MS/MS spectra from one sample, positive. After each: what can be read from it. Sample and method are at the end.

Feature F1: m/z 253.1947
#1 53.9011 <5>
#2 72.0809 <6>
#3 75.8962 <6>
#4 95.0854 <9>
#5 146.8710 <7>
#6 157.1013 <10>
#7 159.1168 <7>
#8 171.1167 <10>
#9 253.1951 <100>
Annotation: The ion is C19H25+. Elutes at 174 s.
Annotated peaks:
m/z 253.1951 precursor
m/z 171.1167 C13H15+
m/z 159.1168 C12H15+
m/z 157.1013 C12H13+
m/z 95.0854 C7H11+

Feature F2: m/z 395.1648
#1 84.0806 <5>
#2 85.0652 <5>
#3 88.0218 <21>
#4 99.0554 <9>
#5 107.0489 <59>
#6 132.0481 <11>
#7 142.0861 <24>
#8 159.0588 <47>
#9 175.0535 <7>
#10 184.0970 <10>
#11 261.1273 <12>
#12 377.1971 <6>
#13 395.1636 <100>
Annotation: The ion is C19H27N2O5S+. Elutes at 194 s.
Annotated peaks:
m/z 395.1636 precursor
m/z 261.1273 C11H21N2O3S+
m/z 184.0970 C9H14NO3+
m/z 159.0588 C6H11N2OS+
m/z 142.0861 C7H12NO2+
m/z 132.0481 C5H10NOS+
m/z 107.0489 C7H7O+
m/z 99.0554 C4H7N2O+
m/z 88.0218 C3H6NS+
m/z 85.0652 C5H9O+
m/z 84.0806 C5H10N+

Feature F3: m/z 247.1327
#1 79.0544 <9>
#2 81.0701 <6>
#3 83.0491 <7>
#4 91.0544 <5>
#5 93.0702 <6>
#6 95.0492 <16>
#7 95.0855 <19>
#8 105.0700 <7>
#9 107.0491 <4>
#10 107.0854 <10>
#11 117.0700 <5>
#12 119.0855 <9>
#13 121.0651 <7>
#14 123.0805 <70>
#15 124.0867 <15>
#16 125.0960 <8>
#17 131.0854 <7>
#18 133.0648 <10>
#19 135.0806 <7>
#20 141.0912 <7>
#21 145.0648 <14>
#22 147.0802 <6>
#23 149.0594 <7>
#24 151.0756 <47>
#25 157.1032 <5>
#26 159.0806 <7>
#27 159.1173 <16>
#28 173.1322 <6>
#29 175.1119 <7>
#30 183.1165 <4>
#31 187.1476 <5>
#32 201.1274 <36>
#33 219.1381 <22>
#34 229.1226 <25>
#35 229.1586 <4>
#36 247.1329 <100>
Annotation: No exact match. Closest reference: 1,2-Dihydro-alpha-santonin, CC1=C2C3OC(=O)C(C)C3CCC2(C)CCC1=O ([M+H]+ 249.1485), shifted by -2.0157 (-H2). So [M+H]+ of C15H18O3. The link is tentative. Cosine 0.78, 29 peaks. Elutes at 203 s.
Annotated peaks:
m/z 247.1329 precursor
m/z 229.1226 C15H17O2+
m/z 219.1381 C14H19O2+
m/z 201.1274 C14H17O+
m/z 183.1165 C14H15+
m/z 175.1119 C12H15O+
m/z 173.1322 C13H17+
m/z 159.1173 C12H15+
m/z 159.0806 C11H11O+
m/z 151.0756 C9H11O2+
m/z 149.0594 C9H9O2+
m/z 147.0802 C10H11O+
m/z 145.0648 C10H9O+
m/z 135.0806 C9H11O+
m/z 133.0648 C9H9O+
m/z 131.0854 C10H11+
m/z 123.0805 C8H11O+
m/z 121.0651 C8H9O+
m/z 119.0855 C9H11+
m/z 117.0700 C9H9+
m/z 107.0854 C8H11+
m/z 107.0491 C7H7O+
m/z 105.0700 C8H9+
m/z 95.0855 C7H11+
m/z 95.0492 C6H7O+
m/z 93.0702 C7H9+
m/z 91.0544 C7H7+
m/z 83.0491 C5H7O+
m/z 81.0701 C6H9+
m/z 79.0544 C6H7+

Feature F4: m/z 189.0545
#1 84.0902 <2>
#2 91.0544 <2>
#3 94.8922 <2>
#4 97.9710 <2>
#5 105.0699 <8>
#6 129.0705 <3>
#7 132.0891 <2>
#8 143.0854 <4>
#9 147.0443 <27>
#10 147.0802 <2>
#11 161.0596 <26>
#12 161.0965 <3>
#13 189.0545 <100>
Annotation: The ion is C11H9O3+. Elutes at 198 s.
Annotated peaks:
m/z 189.0545 precursor
m/z 161.0596 C10H9O2+
m/z 147.0443 C9H7O2+
m/z 105.0699 C8H9+
m/z 91.0544 C7H7+

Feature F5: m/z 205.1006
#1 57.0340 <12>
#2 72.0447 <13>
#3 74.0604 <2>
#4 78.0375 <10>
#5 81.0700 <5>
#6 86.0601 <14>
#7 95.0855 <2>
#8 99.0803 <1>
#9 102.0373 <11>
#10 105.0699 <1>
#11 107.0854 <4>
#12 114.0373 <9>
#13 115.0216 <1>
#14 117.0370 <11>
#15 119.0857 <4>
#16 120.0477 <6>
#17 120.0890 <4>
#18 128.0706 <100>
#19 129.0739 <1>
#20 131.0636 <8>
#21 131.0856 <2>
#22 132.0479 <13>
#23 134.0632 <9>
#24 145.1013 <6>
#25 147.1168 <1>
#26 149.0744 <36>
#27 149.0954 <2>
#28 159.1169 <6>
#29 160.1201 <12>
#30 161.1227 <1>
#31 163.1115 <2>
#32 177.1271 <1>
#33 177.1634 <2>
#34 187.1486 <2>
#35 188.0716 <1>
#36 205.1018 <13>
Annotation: Likely formula C8H16N2O2S ([M+H]+, ion C8H17N2O2S+). Class: Carboxylic acids and derivatives. Elutes at 176 s.
Annotated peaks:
m/z 205.1018 precursor
m/z 149.0744 C5H13N2OS+
m/z 134.0632 C5H12NOS+
m/z 132.0479 C5H10NOS+
m/z 131.0636 C5H11N2S+
m/z 128.0706 C6H10NO2+
m/z 120.0477 C4H10NOS+
m/z 117.0370 C5H9OS+
m/z 114.0373 C5H8NS+
m/z 107.0854 C8H11+
m/z 102.0373 C4H8NS+
m/z 86.0601 C4H8NO+
m/z 81.0700 C6H9+
m/z 78.0375 C2H8NS+
m/z 72.0447 C3H6NO+
m/z 57.0340 C3H5O+
Possible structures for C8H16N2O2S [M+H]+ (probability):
CCC(=O)NCCC(=O)NCCS (in silico) 10%
none of these 90%

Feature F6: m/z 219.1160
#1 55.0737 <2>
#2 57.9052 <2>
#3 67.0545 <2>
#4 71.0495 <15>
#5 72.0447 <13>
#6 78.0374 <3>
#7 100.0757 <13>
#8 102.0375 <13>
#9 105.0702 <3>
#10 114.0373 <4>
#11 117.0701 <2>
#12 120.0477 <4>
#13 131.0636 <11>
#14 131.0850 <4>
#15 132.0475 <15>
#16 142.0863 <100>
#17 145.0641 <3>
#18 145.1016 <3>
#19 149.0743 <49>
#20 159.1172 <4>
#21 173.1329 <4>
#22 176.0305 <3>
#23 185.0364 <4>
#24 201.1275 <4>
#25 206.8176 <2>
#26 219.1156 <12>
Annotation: Likely formula C9H18N2O2S ([M+H]+, ion C9H19N2O2S+). Class: Carboxylic acids and derivatives. Elutes at 204 s.
Annotated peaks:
m/z 219.1156 precursor
m/z 149.0743 C5H13N2OS+
m/z 142.0863 C7H12NO2+
m/z 132.0475 C5H10NOS+
m/z 131.0636 C5H11N2S+
m/z 114.0373 C5H8NS+
m/z 102.0375 C4H8NS+
m/z 100.0757 C5H10NO+
m/z 72.0447 C3H6NO+
m/z 71.0495 C4H7O+
Possible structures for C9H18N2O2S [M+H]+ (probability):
CC(C)C(=O)NCCC(=O)NCCS (in silico) 16%
N-[3-oxo-3-(2-sulfanylethylamino)propyl]butanamide, CCCC(=O)NCCC(=O)NCCS 8%
none of these 76%

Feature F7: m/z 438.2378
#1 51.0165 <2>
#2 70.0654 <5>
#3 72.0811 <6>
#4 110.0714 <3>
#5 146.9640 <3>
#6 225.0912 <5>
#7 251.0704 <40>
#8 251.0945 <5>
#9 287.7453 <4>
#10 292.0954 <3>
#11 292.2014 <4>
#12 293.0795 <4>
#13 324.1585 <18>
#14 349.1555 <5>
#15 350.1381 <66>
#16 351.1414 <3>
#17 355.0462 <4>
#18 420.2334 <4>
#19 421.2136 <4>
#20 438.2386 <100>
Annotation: Likely formula C25H31N3O4 ([M+H]+, ion C25H32N3O4+). Elutes at 174 s.
Annotated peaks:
m/z 438.2386 precursor
m/z 421.2136 C25H29N2O4+
m/z 350.1381 C21H20NO4+
m/z 349.1555 C21H21N2O3+
m/z 324.1585 C20H22NO3+
m/z 292.2014 C16H26N3O2+
m/z 251.0704 C16H11O3+
m/z 225.0912 C15H13O2+
m/z 110.0714 C5H8N3+
m/z 72.0811 C4H10N+
m/z 70.0654 C4H8N+

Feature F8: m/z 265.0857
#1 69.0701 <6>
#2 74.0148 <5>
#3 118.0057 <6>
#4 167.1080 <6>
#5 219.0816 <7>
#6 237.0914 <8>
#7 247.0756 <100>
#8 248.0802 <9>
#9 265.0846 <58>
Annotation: The ion is C17H13O3+. Elutes at 192 s.
Annotated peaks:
m/z 265.0846 precursor
m/z 247.0756 C17H11O2+
m/z 237.0914 C16H13O2+

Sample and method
Organism or sample type: Mus musculus
Instrument: Q Exactive
Preparation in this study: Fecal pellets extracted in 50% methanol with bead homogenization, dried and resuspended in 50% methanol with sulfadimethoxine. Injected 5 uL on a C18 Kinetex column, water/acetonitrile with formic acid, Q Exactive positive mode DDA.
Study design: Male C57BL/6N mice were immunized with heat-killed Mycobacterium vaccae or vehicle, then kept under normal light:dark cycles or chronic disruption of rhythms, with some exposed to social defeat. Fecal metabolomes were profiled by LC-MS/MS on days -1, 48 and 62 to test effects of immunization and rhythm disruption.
Time: day 48
Strain: C57BL/6N
Material: feces
Social defeat: SD
Latitude and longitude as deposited: 40.10 N, 107.25 W
Method: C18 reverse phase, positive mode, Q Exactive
Treatment: vehicle (borate-buffered saline)
Setting: normal light:dark cycle
Dataset: ONR Primary - Stool
